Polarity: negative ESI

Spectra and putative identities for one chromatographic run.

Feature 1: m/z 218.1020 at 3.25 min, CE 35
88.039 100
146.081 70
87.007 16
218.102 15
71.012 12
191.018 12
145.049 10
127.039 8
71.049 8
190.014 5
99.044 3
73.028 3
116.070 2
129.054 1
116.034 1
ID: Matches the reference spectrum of pantothenic acid. Formula C9H17NO5, ion [M-H]-, structure CC(C)(CO)C(O)C(=O)NCCC(=O)O. No standard was run, so an isomer is possible.
Annotated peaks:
- 218.102 = C9H16NO5- precursor
- 129.054 = C6H9O3- (*C(=O)C(O)C(C)(C)CO)
- 116.070 = C5H10NO2- (C4H6O3 lost)
- 116.034 = C4H6NO3- (*C(=O)NCCC(=O)O)
- 99.044 = C5H7O2- (C4H9NO3 lost)
- 88.039 = C3H6NO2- (C6H10O3 lost)
- 71.049 = C4H7O- (*C(C)(C)CO)
- 71.012 = C3H3O2- (C6H13NO3 lost)

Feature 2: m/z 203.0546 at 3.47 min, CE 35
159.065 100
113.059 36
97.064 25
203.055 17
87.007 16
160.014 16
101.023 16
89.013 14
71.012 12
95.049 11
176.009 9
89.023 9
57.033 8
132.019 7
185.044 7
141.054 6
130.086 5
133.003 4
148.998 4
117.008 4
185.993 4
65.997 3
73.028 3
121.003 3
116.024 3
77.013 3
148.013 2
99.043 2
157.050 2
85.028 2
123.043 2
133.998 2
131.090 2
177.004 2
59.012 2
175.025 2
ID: Ion formula probably C8H11O6-.
Annotated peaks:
- 203.055 = C8H11O6- precursor
- 185.044 = C8H9O5- (H2O lost)
- 159.065 = C7H11O4- (CO2 lost)
- 141.054 = C7H9O3- (CH2O3 lost)
- 113.059 = C6H9O2- (C2H2O4 lost)
- 101.023 = C4H5O3- (C4H6O3 lost)
- 97.064 = C6H9O- (C2H2O5 lost)
- 95.049 = C6H7O- (C2H4O5 lost)
- 89.023 = C3H5O3- (C5H6O3 lost)
- 87.007 = C3H3O3- (C5H8O3 lost)
- 71.012 = C3H3O2- (C5H8O4 lost)
- 57.033 = C3H5O- (C5H6O5 lost)

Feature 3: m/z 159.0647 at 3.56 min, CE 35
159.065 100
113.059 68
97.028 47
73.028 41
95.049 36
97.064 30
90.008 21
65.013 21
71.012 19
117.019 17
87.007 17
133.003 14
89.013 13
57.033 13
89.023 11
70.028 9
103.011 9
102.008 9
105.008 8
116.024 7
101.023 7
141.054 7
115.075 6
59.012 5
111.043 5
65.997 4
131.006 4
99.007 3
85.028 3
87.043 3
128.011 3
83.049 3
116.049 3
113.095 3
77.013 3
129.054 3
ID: Formula only (level 4): ion C7H11O4-; adduct uncertain.
Annotated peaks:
- 159.065 = C7H11O4- precursor
- 117.019 = C4H5O4- (C3H6 lost)
- 115.075 = C6H11O2- (CO2 lost)
- 113.059 = C6H9O2- (CH2O2 lost)
- 101.023 = C4H5O3- (C3H6O lost)
- 99.007 = C4H3O3- (C3H8O lost)
- 97.064 = C6H9O- (CH2O3 lost)
- 97.028 = C5H5O2- (C2H6O2 lost)
- 95.049 = C6H7O- (CH2O2 + H2O lost)
- 89.023 = C3H5O3- (C4H6O lost)
- 87.043 = C4H7O2- (C3H4O2 lost)
- 87.007 = C3H3O3- (C4H8O lost)
- 85.028 = C4H5O2- (C3H6O2 lost)
- 83.049 = C5H7O- (C2H4O3 lost)
- 73.028 = C3H5O2- (C4H6O2 lost)
- 71.012 = C3H3O2- (C4H8O2 lost)
- 59.012 = C2H3O2- (C5H8O2 lost)
- 57.033 = C3H5O- (C4H6O3 lost)

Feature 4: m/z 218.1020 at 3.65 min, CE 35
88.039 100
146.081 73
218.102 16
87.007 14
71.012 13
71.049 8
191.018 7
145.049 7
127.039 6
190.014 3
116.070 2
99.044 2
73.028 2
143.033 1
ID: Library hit: pantothenic acid; C9H17NO5; [M-H]-; CC(C)(CO)C(O)C(=O)NCCC(=O)O.
Annotated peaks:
- 218.102 = C9H16NO5- precursor
- 99.044 = C5H7O2- (C4H9NO3 lost)
- 88.039 = C3H6NO2- (C6H10O3 lost)
- 71.049 = C4H7O- (*C(C)(C)CO)
- 71.012 = C3H3O2- (C6H13NO3 lost)

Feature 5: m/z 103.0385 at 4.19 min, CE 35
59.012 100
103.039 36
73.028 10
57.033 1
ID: Ion formula C4H7O3-; adduct and structure open.
Annotated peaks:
- 103.039 = C4H7O3- precursor
- 73.028 = C3H5O2- (CH2O lost)
- 59.012 = C2H3O2- (C2H4O lost)

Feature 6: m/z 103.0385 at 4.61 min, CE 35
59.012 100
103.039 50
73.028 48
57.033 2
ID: Ion formula C4H7O3-; adduct and structure open.
Annotated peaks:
- 103.039 = C4H7O3- precursor
- 73.028 = C3H5O2- (CH2O lost)
- 59.012 = C2H3O2- (C2H4O lost)

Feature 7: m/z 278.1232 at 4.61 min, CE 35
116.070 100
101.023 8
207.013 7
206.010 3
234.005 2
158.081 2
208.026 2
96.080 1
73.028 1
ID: Ion formula C11H20NO7-; adduct and structure open.
Annotated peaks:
- 116.070 = C5H10NO2- (C6H10O5 lost)
- 101.023 = C4H5O3- (C7H15NO4 lost)

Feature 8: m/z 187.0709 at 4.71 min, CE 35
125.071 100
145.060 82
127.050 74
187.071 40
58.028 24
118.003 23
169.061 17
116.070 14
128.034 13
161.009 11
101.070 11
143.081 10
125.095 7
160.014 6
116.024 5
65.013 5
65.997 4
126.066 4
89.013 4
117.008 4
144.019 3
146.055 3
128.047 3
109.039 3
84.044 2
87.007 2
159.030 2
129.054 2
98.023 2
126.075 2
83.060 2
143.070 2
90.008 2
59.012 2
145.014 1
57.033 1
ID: Ion formula C7H11N2O4-; adduct and structure open.
Annotated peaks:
- 187.071 = C7H11N2O4- precursor
- 169.061 = C7H9N2O3- (H2O lost)
- 143.081 = C6H11N2O2- (CO2 lost)
- 128.034 = C5H6NO3- (C2H5NO lost)
- 127.050 = C5H7N2O2- (C2H4O2 lost)
- 125.071 = C6H9N2O- (CH2O3 lost)
- 116.070 = C5H10NO2- (C2HNO2 lost)
- 101.070 = C4H9N2O- (C3H2O3 lost)
- 65.013 = C3HN2- (C4H10O4 lost)
- 58.028 = C2H4NO- (C5H7NO3 lost)

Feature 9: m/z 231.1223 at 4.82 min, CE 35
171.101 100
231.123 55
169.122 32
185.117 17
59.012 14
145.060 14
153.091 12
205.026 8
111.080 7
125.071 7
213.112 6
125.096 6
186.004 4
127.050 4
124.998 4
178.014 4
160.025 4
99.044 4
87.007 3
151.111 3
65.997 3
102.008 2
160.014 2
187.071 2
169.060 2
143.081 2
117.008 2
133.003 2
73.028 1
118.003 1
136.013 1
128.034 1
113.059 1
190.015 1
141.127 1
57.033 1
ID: Ion formula C11H19O5-; adduct and structure open. Likely class: Hydroxy acids and derivatives.
Annotated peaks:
- 231.123 = C11H19O5- precursor
- 213.112 = C11H17O4- (H2O lost)
- 185.117 = C10H17O3- (CH2O2 lost)
- 171.101 = C9H15O3- (C2H4O2 lost)
- 169.122 = C10H17O2- (CH2O3 lost)
- 153.091 = C9H13O2- (C2H6O3 lost)
- 125.096 = C8H13O- (C3H6O4 lost)
- 111.080 = C7H11O- (C4H8O4 lost)
- 59.012 = C2H3O2- (C9H16O3 lost)

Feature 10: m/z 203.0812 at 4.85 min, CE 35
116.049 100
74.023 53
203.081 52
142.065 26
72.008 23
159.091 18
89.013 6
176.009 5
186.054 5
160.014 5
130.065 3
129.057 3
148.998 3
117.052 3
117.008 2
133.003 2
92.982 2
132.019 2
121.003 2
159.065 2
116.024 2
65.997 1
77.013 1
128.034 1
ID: Level 2: Tryptophan | C11H12N2O2 | [M-H]- | NC(Cc1c[nH]c2ccccc12)C(=O)O. Belongs to Organoheterocyclic compounds / Indoles and derivatives.
Annotated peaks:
- 203.081 = C11H11N2O2- precursor
- 159.091 = C10H11N2- (CO2 lost)
- 130.065 = C9H8N- (*Cc1c[nH]c2ccccc12)
- 116.049 = C8H6N- (*c1c[nH]c2ccccc12)
- 74.023 = C2H4NO2- glycinate
- 72.008 = C2H2NO2- (C9H9N lost)

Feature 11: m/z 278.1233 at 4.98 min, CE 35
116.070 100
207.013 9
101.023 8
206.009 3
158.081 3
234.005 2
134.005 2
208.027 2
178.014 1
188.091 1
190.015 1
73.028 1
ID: Ion formula C11H20NO7-; adduct and structure open.
Annotated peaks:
- 116.070 = C5H10NO2- (C6H10O5 lost)
- 101.023 = C4H5O3- (C7H15NO4 lost)

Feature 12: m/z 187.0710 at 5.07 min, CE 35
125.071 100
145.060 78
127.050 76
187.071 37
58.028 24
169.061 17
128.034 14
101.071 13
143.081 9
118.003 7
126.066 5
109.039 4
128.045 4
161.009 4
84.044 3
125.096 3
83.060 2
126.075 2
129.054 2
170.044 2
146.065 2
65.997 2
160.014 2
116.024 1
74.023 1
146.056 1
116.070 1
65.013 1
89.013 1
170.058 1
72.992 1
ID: [M-H]-, C7H12N2O4, CC(=O)NC(CCC(N)=O)C(=O)O, Aceglutamide [level 2] Regioisomers cannot be ruled out by MS2. Compound class: Carboxylic acids and derivatives.
Annotated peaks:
- 187.071 = C7H11N2O4- precursor
- 170.044 = C7H8NO4- (NH3 lost)
- 169.061 = C7H9N2O3- (H2O lost)
- 145.060 = C5H9N2O3- (C2H2O lost)
- 128.034 = C5H6NO3- (C2H5NO lost)
- 127.050 = C5H7N2O2- (C2H4O2 lost)
- 125.071 = C6H9N2O- (CH2O3 lost)
- 109.039 = C5H5N2O- (C2H6O3 lost)
- 101.071 = C4H9N2O- (C3H2O3 lost)
- 83.060 = C4H7N2- (C3H4O4 lost)
- 58.028 = C2H4NO- (C5H7NO3 lost)

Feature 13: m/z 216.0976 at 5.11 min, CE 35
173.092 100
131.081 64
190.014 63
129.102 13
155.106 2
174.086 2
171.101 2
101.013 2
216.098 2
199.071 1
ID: Best structure, with high confidence: Acetylcitrulline, CC(=O)NC(CCCNC(N)=O)C(=O)O (C8H15N3O4, [M-H]-). Likely class: Carboxylic acids and derivatives.
Ranked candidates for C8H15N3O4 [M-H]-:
- Acetylcitrulline, CC(=O)NC(CCCNC(N)=O)C(=O)O: 91%
- something else: 9%
Annotated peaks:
- 216.098 = C8H14N3O4- precursor
- 173.092 = C7H13N2O3- (HNCO lost)
- 131.081 = C5H11N2O2- (C3H3NO2 lost)
- 129.102 = C6H13N2O- (C2HNO3 lost)

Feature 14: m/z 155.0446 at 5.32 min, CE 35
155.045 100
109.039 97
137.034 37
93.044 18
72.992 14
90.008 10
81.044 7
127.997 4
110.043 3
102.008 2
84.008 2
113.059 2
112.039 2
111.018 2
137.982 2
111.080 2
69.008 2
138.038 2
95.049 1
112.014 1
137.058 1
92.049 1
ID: Ion formula C6H7N2O3-; adduct and structure open.
Annotated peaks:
- 155.045 = C6H7N2O3- precursor
- 109.039 = C5H5N2O- (CH2O2 lost)
- 93.044 = C5H5N2- (CH2O3 lost)
- 81.044 = C4H5N2- (C2H2O3 lost)
- 72.992 = C2HO3- (C4H6N2 lost)

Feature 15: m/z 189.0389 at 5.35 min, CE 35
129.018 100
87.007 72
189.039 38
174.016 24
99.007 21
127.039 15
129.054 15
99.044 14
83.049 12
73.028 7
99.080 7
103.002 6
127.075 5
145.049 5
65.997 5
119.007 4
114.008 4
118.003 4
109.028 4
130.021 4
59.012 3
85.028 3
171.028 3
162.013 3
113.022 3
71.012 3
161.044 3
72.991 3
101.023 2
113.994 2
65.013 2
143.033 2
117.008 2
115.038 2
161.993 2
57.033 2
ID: Ion formula probably C7H9O6-.
Annotated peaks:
- 189.039 = C7H9O6- precursor
- 145.049 = C6H9O4- (CO2 lost)
- 129.018 = C5H5O4- (C2H4O2 lost)
- 127.039 = C6H7O3- (CH2O3 lost)
- 103.002 = C3H3O4- (C4H6O2 lost)
- 99.044 = C5H7O2- (C2H2O4 lost)
- 99.007 = C4H3O3- (C3H6O3 lost)
- 87.007 = C3H3O3- (C4H6O3 lost)
- 83.049 = C5H7O- (C2H2O5 lost)
- 73.028 = C3H5O2- (C4H4O4 lost)

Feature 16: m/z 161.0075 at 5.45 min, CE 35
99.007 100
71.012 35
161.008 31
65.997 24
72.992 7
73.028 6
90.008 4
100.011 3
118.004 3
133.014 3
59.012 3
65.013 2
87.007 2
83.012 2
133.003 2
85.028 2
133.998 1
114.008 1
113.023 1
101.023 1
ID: Likely formula C5H6O6 ([M-H]-, ion C5H5O6-).
Ranked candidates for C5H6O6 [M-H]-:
- 2-Hydroxy-4-oxopentanedioic acid, O=C(O)C(=O)CC(O)C(=O)O: 9%
- 2-(dihydroxymethyl)but-2-enedioic acid, O=C(O)C=C(C(=O)O)C(O)O: 7%
- something else: 84%
Annotated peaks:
- 161.008 = C5H5O6- precursor
- 99.007 = C4H3O3- (CH2O3 lost)
- 73.028 = C3H5O2- (C2O4 lost)
- 72.992 = C2HO3- (C3H4O3 lost)
- 71.012 = C3H3O2- (C2H2O4 lost)

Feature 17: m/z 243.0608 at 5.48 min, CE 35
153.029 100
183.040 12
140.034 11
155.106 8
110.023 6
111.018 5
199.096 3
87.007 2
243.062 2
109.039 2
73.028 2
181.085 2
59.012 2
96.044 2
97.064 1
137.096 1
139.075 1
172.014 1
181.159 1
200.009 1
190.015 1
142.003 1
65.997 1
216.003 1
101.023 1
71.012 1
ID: [M-H]-, C9H12N2O6, c1[nH]c(=O)[nH]c(=O)c1C1OC(CO)C(O)C1O, Pseudouridine [level 2].
Annotated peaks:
- 243.062 = C9H11N2O6- precursor
- 183.040 = C7H7N2O4- (C2H4O2 lost)
- 111.018 = C4H3N2O2- (*c1c[nH]c(=O)[nH]c1=O)
- 110.023 = C5H4NO2- (C4H7NO4 lost)
- 96.044 = C5H6NO- (C4H5NO5 lost)

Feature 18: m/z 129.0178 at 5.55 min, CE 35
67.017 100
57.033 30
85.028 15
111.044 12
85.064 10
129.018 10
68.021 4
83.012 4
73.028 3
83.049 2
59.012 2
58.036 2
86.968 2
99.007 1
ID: Likely formula C5H6O4 ([M-H]-, ion C5H5O4-).
Annotated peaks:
- 129.018 = C5H5O4- precursor
- 85.028 = C4H5O2- (CO2 lost)
- 83.012 = C4H3O2- (CH2O2 lost)
- 67.017 = C4H3O- (CH2O3 lost)
- 57.033 = C3H5O- (C2O3 lost)
